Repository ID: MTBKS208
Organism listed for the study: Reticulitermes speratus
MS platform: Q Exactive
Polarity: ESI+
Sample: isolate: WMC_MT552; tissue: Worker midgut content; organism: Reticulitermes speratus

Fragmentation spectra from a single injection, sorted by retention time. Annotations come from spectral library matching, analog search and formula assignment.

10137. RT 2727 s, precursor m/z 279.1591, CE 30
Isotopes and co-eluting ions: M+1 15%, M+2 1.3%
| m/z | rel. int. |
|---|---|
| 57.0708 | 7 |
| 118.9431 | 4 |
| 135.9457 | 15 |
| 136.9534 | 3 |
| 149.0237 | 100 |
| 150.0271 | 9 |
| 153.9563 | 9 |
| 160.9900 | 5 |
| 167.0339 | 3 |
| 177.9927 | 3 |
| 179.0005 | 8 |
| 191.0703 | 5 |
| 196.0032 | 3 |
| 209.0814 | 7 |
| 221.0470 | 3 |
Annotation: Ion C16H23O4+, likely [M+H]+ of C16H22O4; structure open. Likely class: Benzene and substituted derivatives. Confidence 1.00.
Ranked candidates for C16H22O4 [M+H]+: Dibutyl phthalate, CCCCOC(=O)c1ccccc1C(=O)OCCCC (30%); Diisobutyl phthalate, CC(C)COC(=O)c1ccccc1C(=O)OCC(C)C (9%); something else (61%)
Peaks: 209.0814 = C11H13O4+ (loss of C5H10); 191.0703 = C11H11O3+ (loss of C5H12O); 149.0237 = C8H5O3+ (loss of C8H18O); 57.0708 = C4H9+

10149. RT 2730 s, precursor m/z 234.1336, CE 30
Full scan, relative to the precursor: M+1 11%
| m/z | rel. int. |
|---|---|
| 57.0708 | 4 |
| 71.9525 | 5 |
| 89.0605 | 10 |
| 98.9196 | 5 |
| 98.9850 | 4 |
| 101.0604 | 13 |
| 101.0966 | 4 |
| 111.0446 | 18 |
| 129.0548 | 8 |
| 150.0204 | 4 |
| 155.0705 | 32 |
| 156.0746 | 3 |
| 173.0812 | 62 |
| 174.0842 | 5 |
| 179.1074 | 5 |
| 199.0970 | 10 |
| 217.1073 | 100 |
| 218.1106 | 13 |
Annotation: Composition C10H20NO5+; not identified further. Confidence 1.00.
Peaks: 217.1073 = C10H17O5+ (loss of NH3); 199.0970 = C10H15O4+ (loss of H2O + NH3); 173.0812 = C8H13O4+ (loss of C2H7NO); 155.0705 = C8H11O3+ (loss of C2H9NO2); 129.0548 = C6H9O3+ (loss of C4H11NO2); 111.0446 = C6H7O2+ (loss of C4H13NO3); 101.0966 = C6H13O+ (loss of C4H7NO4); 101.0604 = C5H9O2+ (loss of C5H11NO3); 89.0605 = C4H9O2+ (loss of C6H11NO3); 57.0708 = C4H9+ (loss of C6H11NO5)

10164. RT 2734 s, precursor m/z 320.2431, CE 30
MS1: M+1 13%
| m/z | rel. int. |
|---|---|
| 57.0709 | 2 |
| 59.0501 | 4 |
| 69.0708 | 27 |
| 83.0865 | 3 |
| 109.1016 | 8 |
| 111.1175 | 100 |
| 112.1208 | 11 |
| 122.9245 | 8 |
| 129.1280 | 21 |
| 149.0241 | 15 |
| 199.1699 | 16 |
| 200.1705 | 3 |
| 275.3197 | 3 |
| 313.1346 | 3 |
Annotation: Ion C16H34NO5+, likely [M+NH4]+ of C16H30O5; structure open. Confidence 0.95.
Peaks: 199.1699 = C12H23O2+ (loss of C4H11NO3); 129.1280 = C8H17O+ (loss of C8H17NO4); 111.1175 = C8H15+; 109.1016 = C8H13+; 69.0708 = C5H9+

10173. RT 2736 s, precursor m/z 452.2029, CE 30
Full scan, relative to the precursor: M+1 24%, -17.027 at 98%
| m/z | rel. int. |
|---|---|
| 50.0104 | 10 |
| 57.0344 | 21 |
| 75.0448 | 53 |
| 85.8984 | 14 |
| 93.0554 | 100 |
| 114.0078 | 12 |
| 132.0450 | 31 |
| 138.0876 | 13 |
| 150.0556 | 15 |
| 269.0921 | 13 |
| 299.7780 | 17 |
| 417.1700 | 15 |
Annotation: Ion C21H30N3O8+, likely [M+NH4]+ of C21H26N2O8; structure open. Likely class: Benzene and substituted derivatives. Confidence 0.92.
Ranked candidates for C21H26N2O8 [M+NH4]+: O=C(Nc1ccc(Cc2ccc(NC(=O)OCC(O)CO)cc2)cc1)OCC(O)CO (in silico) (21%); O=C(Nc1ccc(Cc2ccc(NC(=O)OC(CO)CO)cc2)cc1)OC(CO)CO (6%); something else (73%)
Peaks: 150.0556 = C8H8NO2+; 138.0876 = C3H12N3O3+; 132.0450 = C8H6NO+; 93.0554 = C3H9O3+; 75.0448 = C3H7O2+; 57.0344 = C3H5O+

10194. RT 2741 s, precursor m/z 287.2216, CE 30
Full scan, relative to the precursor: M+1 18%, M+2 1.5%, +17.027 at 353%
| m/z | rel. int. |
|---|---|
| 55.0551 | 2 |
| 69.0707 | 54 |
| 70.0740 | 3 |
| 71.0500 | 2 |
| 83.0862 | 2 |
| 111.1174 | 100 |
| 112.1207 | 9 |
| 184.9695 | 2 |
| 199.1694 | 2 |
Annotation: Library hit: 2,2,4-Trimethyl-1,3-pentadienol diisobutyrate; C16H30O4; [M+H]+; C(OC(=O)C(C)C)(C(C)C)C(C)(C)COC(=O)C(C)C. Class: Carboxylic acids and derivatives.
Peaks: 111.1174 = C8H15+ (loss of C8H16O4); 71.0500 = C4H7O+; 69.0707 = C5H9+; 55.0551 = C4H7+

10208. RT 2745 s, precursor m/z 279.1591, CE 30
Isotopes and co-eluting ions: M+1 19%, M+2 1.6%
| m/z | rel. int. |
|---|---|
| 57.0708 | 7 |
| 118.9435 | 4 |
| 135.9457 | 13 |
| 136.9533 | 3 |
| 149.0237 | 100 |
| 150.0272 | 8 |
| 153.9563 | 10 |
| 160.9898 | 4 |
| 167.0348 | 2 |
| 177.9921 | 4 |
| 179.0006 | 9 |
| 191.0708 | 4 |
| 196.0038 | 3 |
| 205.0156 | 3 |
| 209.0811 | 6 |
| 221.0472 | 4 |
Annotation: Ion C16H23O4+, likely [M+H]+ of C16H22O4; structure open. Confidence 1.00.
Ranked candidates for C16H22O4 [M+H]+: Dibutyl phthalate, CCCCOC(=O)c1ccccc1C(=O)OCCCC (30%); Diisobutyl phthalate, CC(C)COC(=O)c1ccccc1C(=O)OCC(C)C (9%); something else (61%)
Peaks: 209.0811 = C11H13O4+ (loss of C5H10); 191.0708 = C11H11O3+ (loss of C5H12O); 149.0237 = C8H5O3+ (loss of C8H18O); 57.0708 = C4H9+

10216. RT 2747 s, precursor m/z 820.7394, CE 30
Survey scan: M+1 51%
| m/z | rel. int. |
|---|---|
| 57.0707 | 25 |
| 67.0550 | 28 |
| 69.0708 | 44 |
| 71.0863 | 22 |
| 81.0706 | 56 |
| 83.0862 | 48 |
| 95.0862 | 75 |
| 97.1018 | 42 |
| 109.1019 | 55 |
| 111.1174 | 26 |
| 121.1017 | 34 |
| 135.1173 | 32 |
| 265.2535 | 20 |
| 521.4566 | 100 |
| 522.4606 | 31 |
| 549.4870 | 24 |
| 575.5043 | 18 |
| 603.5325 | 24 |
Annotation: Lipid: TG 48:2 (C51H94O6, [M+NH4]+). Sum composition; the individual chains are not resolved.
Peaks: 575.5043 = C37H67O4+; 521.4566 = C33H61O4+; 265.2535 = C18H33O+; 135.1173 = C10H15+; 121.1017 = C9H13+; 111.1174 = C8H15+; 109.1019 = C8H13+; 97.1018 = C7H13+; 95.0862 = C7H11+; 83.0862 = C6H11+; 81.0706 = C6H9+; 71.0863 = C5H11+; 69.0708 = C5H9+; 67.0550 = C5H7+; 57.0707 = C4H9+

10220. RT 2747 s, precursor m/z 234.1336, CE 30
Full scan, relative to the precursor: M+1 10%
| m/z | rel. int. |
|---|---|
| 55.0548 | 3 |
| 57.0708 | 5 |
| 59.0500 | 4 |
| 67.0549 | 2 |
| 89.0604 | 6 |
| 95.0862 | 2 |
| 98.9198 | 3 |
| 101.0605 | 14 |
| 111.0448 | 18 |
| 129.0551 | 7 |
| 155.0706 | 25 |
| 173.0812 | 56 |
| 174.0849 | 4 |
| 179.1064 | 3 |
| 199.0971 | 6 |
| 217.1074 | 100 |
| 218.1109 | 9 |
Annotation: Composition C10H20NO5+; not identified further. Confidence 1.00.
Peaks: 217.1074 = C10H17O5+ (loss of NH3); 199.0971 = C10H15O4+ (loss of H2O + NH3); 173.0812 = C8H13O4+ (loss of C2H7NO); 155.0706 = C8H11O3+ (loss of C2H9NO2); 129.0551 = C6H9O3+ (loss of C4H11NO2); 111.0448 = C6H7O2+ (loss of C4H13NO3); 101.0605 = C5H9O2+ (loss of C5H11NO3); 89.0604 = C4H9O2+ (loss of C6H11NO3); 59.0500 = C3H7O+ (loss of C7H13NO4); 57.0708 = C4H9+ (loss of C6H11NO5)

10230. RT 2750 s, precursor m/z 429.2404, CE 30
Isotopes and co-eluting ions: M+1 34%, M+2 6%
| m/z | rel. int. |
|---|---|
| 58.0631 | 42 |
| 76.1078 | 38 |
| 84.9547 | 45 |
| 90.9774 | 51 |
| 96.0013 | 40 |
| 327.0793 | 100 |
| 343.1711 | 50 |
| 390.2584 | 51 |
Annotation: Unknown.

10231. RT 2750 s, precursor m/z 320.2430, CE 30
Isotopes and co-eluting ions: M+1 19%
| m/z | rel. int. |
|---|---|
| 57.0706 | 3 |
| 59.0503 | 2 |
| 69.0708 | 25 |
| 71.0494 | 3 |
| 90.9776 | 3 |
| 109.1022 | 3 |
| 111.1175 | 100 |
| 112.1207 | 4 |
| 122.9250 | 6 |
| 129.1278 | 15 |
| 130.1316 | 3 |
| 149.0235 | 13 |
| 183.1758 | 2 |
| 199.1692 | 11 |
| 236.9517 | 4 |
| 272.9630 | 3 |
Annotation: Ion C16H34NO5+, likely [M+NH4]+ of C16H30O5; structure open. Confidence 0.96.
Peaks: 199.1692 = C12H23O2+ (loss of C4H11NO3); 129.1278 = C8H17O+ (loss of C8H17NO4); 111.1175 = C8H15+; 69.0708 = C5H9+

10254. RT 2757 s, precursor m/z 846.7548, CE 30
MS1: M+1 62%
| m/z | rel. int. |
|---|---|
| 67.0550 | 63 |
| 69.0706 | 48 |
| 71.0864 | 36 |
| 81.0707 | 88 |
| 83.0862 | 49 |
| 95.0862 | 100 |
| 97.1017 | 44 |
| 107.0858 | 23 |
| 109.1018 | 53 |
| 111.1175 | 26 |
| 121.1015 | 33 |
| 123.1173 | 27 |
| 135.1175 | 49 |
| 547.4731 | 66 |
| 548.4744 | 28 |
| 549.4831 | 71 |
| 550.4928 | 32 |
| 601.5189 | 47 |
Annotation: Best ion formula, uncertain: C53H100NO6+.
Peaks: 547.4731 = C35H63O4+; 135.1175 = C10H15+; 123.1173 = C9H15+; 121.1015 = C9H13+; 111.1175 = C8H15+; 109.1018 = C8H13+; 107.0858 = C8H11+; 97.1017 = C7H13+; 95.0862 = C7H11+; 83.0862 = C6H11+; 81.0707 = C6H9+; 71.0864 = C5H11+; 69.0706 = C5H9+; 67.0550 = C5H7+

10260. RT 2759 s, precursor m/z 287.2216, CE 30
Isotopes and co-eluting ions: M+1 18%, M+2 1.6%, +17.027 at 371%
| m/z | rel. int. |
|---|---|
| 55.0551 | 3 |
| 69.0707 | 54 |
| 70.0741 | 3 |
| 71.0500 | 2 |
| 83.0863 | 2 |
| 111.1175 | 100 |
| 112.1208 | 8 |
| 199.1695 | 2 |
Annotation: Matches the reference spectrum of 2,2,4-Trimethyl-1,3-pentadienol diisobutyrate. Formula C16H30O4, ion [M+H]+, structure O(CC(C)(C)C(OC(=O)C(C)C)C(C)C)C(=O)C(C)C. No standard was run, so an isomer is possible. Class: Carboxylic acids and derivatives.
Peaks: 111.1175 = C8H15+ (loss of C8H16O4); 71.0500 = C4H7O+; 69.0707 = C5H9+; 55.0551 = C4H7+

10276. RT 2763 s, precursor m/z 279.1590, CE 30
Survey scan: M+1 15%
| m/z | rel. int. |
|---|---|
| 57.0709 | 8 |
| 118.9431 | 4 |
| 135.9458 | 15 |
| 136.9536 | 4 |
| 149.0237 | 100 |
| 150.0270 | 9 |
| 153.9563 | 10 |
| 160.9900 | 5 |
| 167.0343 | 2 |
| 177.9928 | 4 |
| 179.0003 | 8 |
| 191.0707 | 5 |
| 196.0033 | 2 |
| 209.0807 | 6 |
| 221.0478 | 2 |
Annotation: Ion C16H23O4+, likely [M+H]+ of C16H22O4; structure open. Likely class: Benzene and substituted derivatives. Confidence 1.00.
Ranked candidates for C16H22O4 [M+H]+: Dibutyl phthalate, CCCCOC(=O)c1ccccc1C(=O)OCCCC (30%); Diisobutyl phthalate, CC(C)COC(=O)c1ccccc1C(=O)OCC(C)C (9%); something else (61%)
Peaks: 209.0807 = C11H13O4+ (loss of C5H10); 191.0707 = C11H11O3+ (loss of C5H12O); 149.0237 = C8H5O3+ (loss of C8H18O); 57.0709 = C4H9+

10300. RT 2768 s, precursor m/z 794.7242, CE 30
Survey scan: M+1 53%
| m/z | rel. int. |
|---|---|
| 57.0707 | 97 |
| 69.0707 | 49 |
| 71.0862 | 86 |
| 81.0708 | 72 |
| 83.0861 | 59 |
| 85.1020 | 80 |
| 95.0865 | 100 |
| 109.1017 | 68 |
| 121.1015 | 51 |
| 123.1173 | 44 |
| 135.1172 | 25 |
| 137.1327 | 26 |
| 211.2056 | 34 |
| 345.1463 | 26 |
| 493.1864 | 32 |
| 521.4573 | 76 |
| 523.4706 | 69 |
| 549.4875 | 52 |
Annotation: [M+NH4]+ of TG 46:1, C49H92O6 (rule-based lipid annotation). Sum composition; the individual chains are not resolved.
Peaks: 521.4573 = C33H61O4+; 211.2056 = C14H27O+; 137.1327 = C10H17+; 135.1172 = C10H15+; 123.1173 = C9H15+; 121.1015 = C9H13+; 109.1017 = C8H13+; 95.0865 = C7H11+; 85.1020 = C6H13+; 83.0861 = C6H11+; 81.0708 = C6H9+; 71.0862 = C5H11+; 69.0707 = C5H9+; 57.0707 = C4H9+

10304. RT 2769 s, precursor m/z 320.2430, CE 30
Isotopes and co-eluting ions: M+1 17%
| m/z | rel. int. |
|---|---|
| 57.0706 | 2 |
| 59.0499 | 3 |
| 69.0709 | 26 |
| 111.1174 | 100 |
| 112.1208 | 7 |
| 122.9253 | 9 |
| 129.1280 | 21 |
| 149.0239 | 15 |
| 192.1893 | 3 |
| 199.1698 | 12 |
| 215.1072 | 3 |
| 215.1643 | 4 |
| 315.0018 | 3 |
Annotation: Ion C16H34NO5+, likely [M+NH4]+ of C16H30O5; structure open. Confidence 0.95.
Peaks: 199.1698 = C12H23O2+ (loss of C4H11NO3); 129.1280 = C8H17O+ (loss of C8H17NO4); 111.1174 = C8H15+; 69.0709 = C5H9+

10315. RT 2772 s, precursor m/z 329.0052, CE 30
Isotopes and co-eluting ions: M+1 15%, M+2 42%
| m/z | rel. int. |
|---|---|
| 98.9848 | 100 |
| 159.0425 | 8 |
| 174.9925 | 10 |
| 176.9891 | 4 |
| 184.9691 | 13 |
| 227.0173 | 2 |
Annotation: No confident match or formula.

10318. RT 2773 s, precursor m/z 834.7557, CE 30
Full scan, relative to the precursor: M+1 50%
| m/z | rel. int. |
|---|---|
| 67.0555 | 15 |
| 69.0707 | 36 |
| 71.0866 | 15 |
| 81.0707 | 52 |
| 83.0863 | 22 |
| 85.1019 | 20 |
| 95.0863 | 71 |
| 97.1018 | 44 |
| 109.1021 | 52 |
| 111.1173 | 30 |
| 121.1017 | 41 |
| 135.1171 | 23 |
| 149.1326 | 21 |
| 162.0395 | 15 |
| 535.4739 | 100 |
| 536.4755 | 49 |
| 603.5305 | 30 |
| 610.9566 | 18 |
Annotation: Ion C52H100NO6+, likely [M+NH4]+ of C52H96O6; structure open. Confidence 0.94.
Peaks: 535.4739 = C34H63O4+; 162.0395 = C5H8NO5+; 149.1326 = C11H17+; 135.1171 = C10H15+; 121.1017 = C9H13+; 111.1173 = C8H15+; 109.1021 = C8H13+; 97.1018 = C7H13+; 95.0863 = C7H11+; 85.1019 = C6H13+; 83.0863 = C6H11+; 81.0707 = C6H9+; 71.0866 = C5H11+; 69.0707 = C5H9+

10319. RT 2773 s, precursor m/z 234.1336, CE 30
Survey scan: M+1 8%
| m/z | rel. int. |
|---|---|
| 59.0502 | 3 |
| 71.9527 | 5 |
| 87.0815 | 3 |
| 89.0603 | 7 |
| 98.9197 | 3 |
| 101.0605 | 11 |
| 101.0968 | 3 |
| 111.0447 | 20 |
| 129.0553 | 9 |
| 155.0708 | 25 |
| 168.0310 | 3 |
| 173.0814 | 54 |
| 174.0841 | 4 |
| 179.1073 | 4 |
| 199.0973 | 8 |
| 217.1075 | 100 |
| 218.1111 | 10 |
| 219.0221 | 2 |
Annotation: Composition C10H20NO5+; not identified further. Confidence 1.00.
Peaks: 217.1075 = C10H17O5+ (loss of NH3); 199.0973 = C10H15O4+ (loss of H2O + NH3); 173.0814 = C8H13O4+ (loss of C2H7NO); 155.0708 = C8H11O3+ (loss of C2H9NO2); 129.0553 = C6H9O3+ (loss of C4H11NO2); 111.0447 = C6H7O2+ (loss of C4H13NO3); 101.0605 = C5H9O2+ (loss of C5H11NO3); 89.0603 = C4H9O2+ (loss of C6H11NO3)

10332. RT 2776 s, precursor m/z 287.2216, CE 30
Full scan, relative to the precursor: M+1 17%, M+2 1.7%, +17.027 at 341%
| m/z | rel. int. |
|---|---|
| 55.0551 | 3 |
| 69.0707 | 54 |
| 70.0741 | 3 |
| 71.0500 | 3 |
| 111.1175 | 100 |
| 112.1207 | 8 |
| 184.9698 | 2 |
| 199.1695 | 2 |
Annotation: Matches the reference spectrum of 2,2,4-Trimethyl-1,3-pentadienol diisobutyrate. Formula C16H30O4, ion [M+H]+, structure CC(C)C(=O)OCC(C)(C)C(OC(=O)C(C)C)C(C)C.
Peaks: 111.1175 = C8H15+ (loss of C8H16O4); 71.0500 = C4H7O+; 69.0707 = C5H9+; 55.0551 = C4H7+

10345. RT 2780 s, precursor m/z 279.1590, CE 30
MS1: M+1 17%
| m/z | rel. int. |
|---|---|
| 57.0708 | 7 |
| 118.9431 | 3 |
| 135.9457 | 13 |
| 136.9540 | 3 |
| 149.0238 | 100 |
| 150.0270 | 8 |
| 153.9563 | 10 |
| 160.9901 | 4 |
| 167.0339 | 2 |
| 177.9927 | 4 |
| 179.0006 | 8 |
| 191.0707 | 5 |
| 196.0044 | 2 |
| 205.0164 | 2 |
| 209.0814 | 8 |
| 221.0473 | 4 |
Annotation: Ion C16H23O4+, likely [M+H]+ of C16H22O4; structure open. Likely class: Benzene and substituted derivatives. Confidence 1.00.
Ranked candidates for C16H22O4 [M+H]+: Dibutyl phthalate, CCCCOC(=O)c1ccccc1C(=O)OCCCC (30%); Diisobutyl phthalate, CC(C)COC(=O)c1ccccc1C(=O)OCC(C)C (9%); something else (61%)
Peaks: 209.0814 = C11H13O4+ (loss of C5H10); 191.0707 = C11H11O3+ (loss of C5H12O); 149.0238 = C8H5O3+ (loss of C8H18O); 57.0708 = C4H9+

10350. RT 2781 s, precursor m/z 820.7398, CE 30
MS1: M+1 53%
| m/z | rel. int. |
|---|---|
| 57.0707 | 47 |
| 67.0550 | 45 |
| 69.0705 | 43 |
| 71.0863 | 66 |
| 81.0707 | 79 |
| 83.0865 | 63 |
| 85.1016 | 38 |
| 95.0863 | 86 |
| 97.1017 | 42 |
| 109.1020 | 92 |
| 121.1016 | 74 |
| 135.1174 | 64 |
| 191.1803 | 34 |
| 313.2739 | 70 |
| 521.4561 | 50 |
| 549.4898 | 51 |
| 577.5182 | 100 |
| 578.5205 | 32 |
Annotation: [M+NH4]+ of TG 48:2, C51H94O6 (rule-based lipid annotation).
Peaks: 549.4898 = C35H65O4+; 313.2739 = C19H37O3+; 191.1803 = C14H23+; 135.1174 = C10H15+; 121.1016 = C9H13+; 109.1020 = C8H13+; 97.1017 = C7H13+; 95.0863 = C7H11+; 85.1016 = C6H13+; 83.0865 = C6H11+; 81.0707 = C6H9+; 71.0863 = C5H11+; 69.0705 = C5H9+; 67.0550 = C5H7+; 57.0707 = C4H9+

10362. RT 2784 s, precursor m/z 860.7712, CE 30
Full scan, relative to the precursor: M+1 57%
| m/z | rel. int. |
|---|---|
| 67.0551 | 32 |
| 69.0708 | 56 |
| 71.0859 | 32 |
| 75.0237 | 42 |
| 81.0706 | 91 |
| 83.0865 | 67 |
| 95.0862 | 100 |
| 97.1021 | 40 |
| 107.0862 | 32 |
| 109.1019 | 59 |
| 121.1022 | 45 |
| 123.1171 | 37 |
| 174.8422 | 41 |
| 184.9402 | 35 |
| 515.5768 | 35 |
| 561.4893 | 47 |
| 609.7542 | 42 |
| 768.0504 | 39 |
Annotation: Ion C54H102NO6+, likely [M+NH4]+ of C54H98O6; structure open. Likely class: Glycerolipids. Confidence 1.00.
Peaks: 561.4893 = C36H65O4+; 123.1171 = C9H15+; 121.1022 = C9H13+; 109.1019 = C8H13+; 107.0862 = C8H11+; 97.1021 = C7H13+; 95.0862 = C7H11+; 83.0865 = C6H11+; 81.0706 = C6H9+; 71.0859 = C5H11+; 69.0708 = C5H9+; 67.0551 = C5H7+

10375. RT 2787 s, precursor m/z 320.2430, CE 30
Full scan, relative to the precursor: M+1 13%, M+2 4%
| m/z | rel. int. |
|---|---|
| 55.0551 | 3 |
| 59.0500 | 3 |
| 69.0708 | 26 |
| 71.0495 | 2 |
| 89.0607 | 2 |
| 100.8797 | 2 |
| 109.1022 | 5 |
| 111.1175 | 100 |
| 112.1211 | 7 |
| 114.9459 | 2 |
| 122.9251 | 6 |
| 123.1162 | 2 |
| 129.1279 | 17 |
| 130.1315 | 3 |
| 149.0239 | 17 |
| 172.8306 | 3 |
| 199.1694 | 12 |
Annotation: Ion C16H34NO5+, likely [M+NH4]+ of C16H30O5; structure open. Confidence 0.95.
Peaks: 199.1694 = C12H23O2+ (loss of C4H11NO3); 129.1279 = C8H17O+ (loss of C8H17NO4); 111.1175 = C8H15+; 109.1022 = C8H13+; 69.0708 = C5H9+

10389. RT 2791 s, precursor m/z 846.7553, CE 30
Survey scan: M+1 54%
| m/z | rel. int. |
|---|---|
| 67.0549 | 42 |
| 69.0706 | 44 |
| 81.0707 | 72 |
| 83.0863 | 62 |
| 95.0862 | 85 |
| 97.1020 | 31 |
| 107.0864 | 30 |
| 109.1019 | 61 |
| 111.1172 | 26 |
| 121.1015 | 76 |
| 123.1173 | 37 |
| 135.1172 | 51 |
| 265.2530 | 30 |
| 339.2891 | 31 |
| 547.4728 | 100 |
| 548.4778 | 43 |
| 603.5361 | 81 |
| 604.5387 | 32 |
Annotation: Lipid: TG 50:3 (C53H96O6, [M+NH4]+).
Peaks: 603.5361 = C39H71O4+; 547.4728 = C35H63O4+; 265.2530 = C18H33O+; 135.1172 = C10H15+; 123.1173 = C9H15+; 121.1015 = C9H13+; 111.1172 = C8H15+; 109.1019 = C8H13+; 107.0864 = C8H11+; 97.1020 = C7H13+; 95.0862 = C7H11+; 83.0863 = C6H11+; 81.0707 = C6H9+; 69.0706 = C5H9+; 67.0549 = C5H7+

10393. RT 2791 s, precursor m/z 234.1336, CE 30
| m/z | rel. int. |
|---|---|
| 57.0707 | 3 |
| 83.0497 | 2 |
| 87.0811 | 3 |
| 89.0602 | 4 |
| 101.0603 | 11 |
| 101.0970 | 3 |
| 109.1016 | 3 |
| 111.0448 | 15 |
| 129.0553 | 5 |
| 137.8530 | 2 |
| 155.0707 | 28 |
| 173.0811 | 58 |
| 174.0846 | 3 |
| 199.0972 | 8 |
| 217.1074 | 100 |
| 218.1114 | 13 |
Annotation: Composition C10H20NO5+; not identified further. Confidence 1.00.
Peaks: 217.1074 = C10H17O5+ (loss of NH3); 199.0972 = C10H15O4+ (loss of H2O + NH3); 173.0811 = C8H13O4+ (loss of C2H7NO); 155.0707 = C8H11O3+ (loss of C2H9NO2); 129.0553 = C6H9O3+ (loss of C4H11NO2); 111.0448 = C6H7O2+ (loss of C4H13NO3); 101.0603 = C5H9O2+ (loss of C5H11NO3)

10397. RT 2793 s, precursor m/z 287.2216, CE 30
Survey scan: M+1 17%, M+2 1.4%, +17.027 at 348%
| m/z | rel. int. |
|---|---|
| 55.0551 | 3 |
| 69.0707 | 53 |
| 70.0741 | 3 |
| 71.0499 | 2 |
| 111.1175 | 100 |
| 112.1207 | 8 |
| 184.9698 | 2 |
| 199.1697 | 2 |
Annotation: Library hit: 2,2,4-Trimethyl-1,3-pentadienol diisobutyrate; C16H30O4; [M+H]+; CC(C)C(=O)OCC(C)(C)C(OC(=O)C(C)C)C(C)C.
Peaks: 111.1175 = C8H15+ (loss of C8H16O4); 71.0499 = C4H7O+; 69.0707 = C5H9+; 55.0551 = C4H7+

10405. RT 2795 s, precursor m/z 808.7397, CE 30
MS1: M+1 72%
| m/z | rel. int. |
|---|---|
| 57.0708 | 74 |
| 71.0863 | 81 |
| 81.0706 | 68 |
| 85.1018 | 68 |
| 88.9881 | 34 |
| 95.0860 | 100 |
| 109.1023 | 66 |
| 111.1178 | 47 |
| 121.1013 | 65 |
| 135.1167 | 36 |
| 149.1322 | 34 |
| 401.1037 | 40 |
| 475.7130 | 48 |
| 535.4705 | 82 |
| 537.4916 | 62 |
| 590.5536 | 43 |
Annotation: Composition C50H98NO6+; not identified further. Likely class: Glycerolipids. Confidence 0.90.
Peaks: 590.5536 = C38H72NO3+; 149.1322 = C11H17+; 135.1167 = C10H15+; 121.1013 = C9H13+; 111.1178 = C8H15+; 109.1023 = C8H13+; 95.0860 = C7H11+; 88.9881 = C2HO4+; 85.1018 = C6H13+; 81.0706 = C6H9+; 71.0863 = C5H11+; 57.0708 = C4H9+

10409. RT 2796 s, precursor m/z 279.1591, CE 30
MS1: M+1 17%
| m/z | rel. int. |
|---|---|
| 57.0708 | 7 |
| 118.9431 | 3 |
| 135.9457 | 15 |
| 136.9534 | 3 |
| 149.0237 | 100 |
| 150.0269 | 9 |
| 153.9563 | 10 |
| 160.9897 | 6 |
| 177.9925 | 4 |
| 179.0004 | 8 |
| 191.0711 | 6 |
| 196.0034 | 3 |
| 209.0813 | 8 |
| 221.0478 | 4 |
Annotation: Ion C16H23O4+, likely [M+H]+ of C16H22O4; structure open. Likely class: Benzene and substituted derivatives. Confidence 1.00.
Ranked candidates for C16H22O4 [M+H]+: Dibutyl phthalate, CCCCOC(=O)c1ccccc1C(=O)OCCCC (30%); Diisobutyl phthalate, CC(C)COC(=O)c1ccccc1C(=O)OCC(C)C (9%); something else (61%)
Peaks: 209.0813 = C11H13O4+ (loss of C5H10); 191.0711 = C11H11O3+ (loss of C5H12O); 149.0237 = C8H5O3+ (loss of C8H18O); 57.0708 = C4H9+

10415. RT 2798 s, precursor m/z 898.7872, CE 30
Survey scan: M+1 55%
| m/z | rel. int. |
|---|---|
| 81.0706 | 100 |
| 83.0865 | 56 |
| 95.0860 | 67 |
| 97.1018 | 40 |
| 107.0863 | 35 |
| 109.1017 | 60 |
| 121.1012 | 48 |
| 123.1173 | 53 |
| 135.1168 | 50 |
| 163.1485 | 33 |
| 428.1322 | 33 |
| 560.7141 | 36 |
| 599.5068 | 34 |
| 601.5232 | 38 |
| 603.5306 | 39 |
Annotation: Lipid: TG 54:5 (C57H100O6, [M+NH4]+). Sum composition; the individual chains are not resolved.
Peaks: 599.5068 = C39H67O4+; 163.1485 = C12H19+; 135.1168 = C10H15+; 123.1173 = C9H15+; 121.1012 = C9H13+; 109.1017 = C8H13+; 107.0863 = C8H11+; 97.1018 = C7H13+; 95.0860 = C7H11+; 83.0865 = C6H11+; 81.0706 = C6H9+
